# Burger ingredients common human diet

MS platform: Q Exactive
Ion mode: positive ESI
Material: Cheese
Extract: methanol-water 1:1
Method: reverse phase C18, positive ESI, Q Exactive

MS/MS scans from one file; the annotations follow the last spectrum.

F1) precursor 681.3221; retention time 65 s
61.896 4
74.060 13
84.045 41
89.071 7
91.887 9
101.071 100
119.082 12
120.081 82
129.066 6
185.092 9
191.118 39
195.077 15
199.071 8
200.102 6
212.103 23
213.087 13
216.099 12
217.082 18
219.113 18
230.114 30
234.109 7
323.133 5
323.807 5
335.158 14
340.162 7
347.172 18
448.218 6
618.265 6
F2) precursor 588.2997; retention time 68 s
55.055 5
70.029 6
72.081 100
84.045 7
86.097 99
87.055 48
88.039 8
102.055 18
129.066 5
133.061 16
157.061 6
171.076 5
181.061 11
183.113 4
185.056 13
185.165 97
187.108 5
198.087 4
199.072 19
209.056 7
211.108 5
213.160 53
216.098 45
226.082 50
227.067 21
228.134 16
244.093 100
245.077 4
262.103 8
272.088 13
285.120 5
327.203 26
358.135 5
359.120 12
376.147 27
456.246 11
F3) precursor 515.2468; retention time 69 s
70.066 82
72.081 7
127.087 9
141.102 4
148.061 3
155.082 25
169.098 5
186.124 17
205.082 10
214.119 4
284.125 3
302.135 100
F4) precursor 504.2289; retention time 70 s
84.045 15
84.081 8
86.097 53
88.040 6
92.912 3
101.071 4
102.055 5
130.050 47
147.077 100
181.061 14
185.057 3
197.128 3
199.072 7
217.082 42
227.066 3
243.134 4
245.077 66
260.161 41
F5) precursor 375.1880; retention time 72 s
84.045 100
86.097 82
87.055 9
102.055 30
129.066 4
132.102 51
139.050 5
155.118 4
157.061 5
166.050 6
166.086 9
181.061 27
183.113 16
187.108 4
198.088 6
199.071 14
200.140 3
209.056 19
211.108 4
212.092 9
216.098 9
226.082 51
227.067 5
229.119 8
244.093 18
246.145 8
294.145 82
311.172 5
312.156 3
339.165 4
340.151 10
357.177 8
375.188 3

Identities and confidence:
F1 (681.3221): Likely formula C29H44N8O11 ([M+H]+, ion C29H45N8O11+). Likely class: Polypeptides. Confidence 0.97.
Peaks:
  m/z 74.060 C3H8NO+
  m/z 84.045 C4H6NO+
  m/z 89.071 C3H9N2O+
  m/z 101.071 C4H9N2O+
  m/z 119.082 C4H11N2O2+
  m/z 120.081 C8H10N+
  m/z 129.066 C5H9N2O2+
  m/z 185.092 C8H13N2O3+
  m/z 191.118 C11H15N2O+
  m/z 195.077 C9H11N2O3+
  m/z 199.071 C8H11N2O4+
  m/z 212.103 C9H14N3O3+
  m/z 213.087 C9H13N2O4+
  m/z 217.082 C8H13N2O5+
  m/z 219.113 C12H15N2O2+
  m/z 230.114 C9H16N3O4+
  m/z 335.158 C13H19N8O3+
  m/z 340.162 C14H22N5O5+
Candidates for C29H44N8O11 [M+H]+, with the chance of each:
  CC(NC(=O)C(N)Cc1ccccc1)C(=O)NC(CCC(N)=O)C(=O)NC(C(=O)NC(CCC(N)=O)C(=O)NC(CO)C(=O)O)C(C)O (in silico) 0.17
  not listed 0.83
F2 (588.2997): Likely formula C24H41N7O10 ([M+H]+, ion C24H42N7O10+). Confidence 1.00.
Peaks:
  m/z 55.055 C4H7+
  m/z 70.029 C3H4NO+
  m/z 72.081 C4H10N+
  m/z 84.045 C4H6NO+
  m/z 86.097 C5H12N+
  m/z 87.055 C3H7N2O+
  m/z 88.039 C3H6NO2+
  m/z 102.055 C4H8NO2+
  m/z 129.066 C5H9N2O2+
  m/z 133.061 C4H9N2O3+
  m/z 157.061 C6H9N2O3+
  m/z 171.076 C7H11N2O3+
  m/z 181.061 C8H9N2O3+
  m/z 183.113 C9H15N2O2+
  m/z 185.056 C7H9N2O4+
  m/z 185.165 C10H21N2O+
  m/z 187.108 C8H15N2O3+
  m/z 198.087 C8H12N3O3+
  m/z 199.072 C8H11N2O4+
  m/z 209.056 C9H9N2O4+
  m/z 211.108 C10H15N2O3+
  m/z 213.160 C11H21N2O2+
  m/z 216.098 C8H14N3O4+
  m/z 226.082 C9H12N3O4+
  m/z 227.067 C9H11N2O5+
  m/z 228.134 C10H18N3O3+
  m/z 244.093 C9H14N3O5+
  m/z 262.103 C9H16N3O6+
  m/z 272.088 C10H14N3O6+
  m/z 285.120 C11H17N4O5+
  m/z 327.203 C15H27N4O4+
  m/z 359.120 C13H19N4O8+
  m/z 376.147 C13H22N5O8+
  m/z 456.246 C20H34N5O7+
Candidates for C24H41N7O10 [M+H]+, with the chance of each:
  CC(C)CC(NC(=O)C(N)C(C)C)C(=O)NC(CC(N)=O)C(=O)NC(CCC(=O)O)C(=O)NC(CC(N)=O)C(=O)O (in silico) 0.12
  not listed 0.88
F3 (515.2468): Likely formula C21H34N6O9 ([M+H]+, ion C21H35N6O9+). Likely class: Carboxylic acids and derivatives. Confidence 1.00.
Peaks:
  m/z 70.066 C4H8N+
  m/z 72.081 C4H10N+
  m/z 127.087 C6H11N2O+
  m/z 141.102 C7H13N2O+
  m/z 155.082 C7H11N2O2+
  m/z 169.098 C8H13N2O2+
  m/z 186.124 C8H16N3O2+
  m/z 205.082 C7H13N2O5+
  m/z 302.135 C12H20N3O6+
Candidates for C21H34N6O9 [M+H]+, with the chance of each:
  CC(C)C(NC(=O)C(N)CC(N)=O)C(=O)N1CCCC1C(=O)NCC(=O)NC(CCC(=O)O)C(=O)O (in silico) 0.21
  not listed 0.79
F4 (504.2289): The ion is C20H34N5O10+. Confidence 1.00.
Peaks:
  m/z 84.045 C4H6NO+
  m/z 84.081 C5H10N+
  m/z 86.097 C5H12N+
  m/z 88.040 C3H6NO2+
  m/z 101.071 C4H9N2O+
  m/z 102.055 C4H8NO2+
  m/z 130.050 C5H8NO3+
  m/z 147.077 C5H11N2O3+
  m/z 181.061 C8H9N2O3+
  m/z 199.072 C8H11N2O4+
  m/z 217.082 C8H13N2O5+
  m/z 245.077 C9H13N2O6+
  m/z 260.161 C11H22N3O4+
F5 (375.1880): Likely formula C15H26N4O7 ([M+H]+, ion C15H27N4O7+). Confidence 0.99.
Peaks:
  m/z 84.045 C4H6NO+
  m/z 86.097 C5H12N+
  m/z 87.055 C3H7N2O+
  m/z 102.055 C4H8NO2+
  m/z 129.066 C5H9N2O2+
  m/z 132.102 C6H14NO2+
  m/z 139.050 C6H7N2O2+
  m/z 157.061 C6H9N2O3+
  m/z 166.050 C8H8NO3+
  m/z 166.086 C9H12NO2+
  m/z 181.061 C8H9N2O3+
  m/z 183.113 C9H15N2O2+
  m/z 187.108 C8H15N2O3+
  m/z 198.088 C8H12N3O3+
  m/z 199.071 C8H11N2O4+
  m/z 212.092 C10H14NO4+
  m/z 216.098 C8H14N3O4+
  m/z 226.082 C9H12N3O4+
  m/z 227.067 C9H11N2O5+
  m/z 229.119 C10H17N2O4+
  m/z 244.093 C9H14N3O5+
  m/z 246.145 C10H20N3O4+
  m/z 294.145 C14H20N3O4+ (CH7NO3 lost)
  m/z 311.172 C14H23N4O4+ (CH2O2 + H2O lost)
  m/z 340.151 C15H22N3O6+ (H2O + NH3 lost)
  m/z 357.177 C15H25N4O6+ (H2O lost)
  m/z 375.188 C15H27N4O7+ precursor
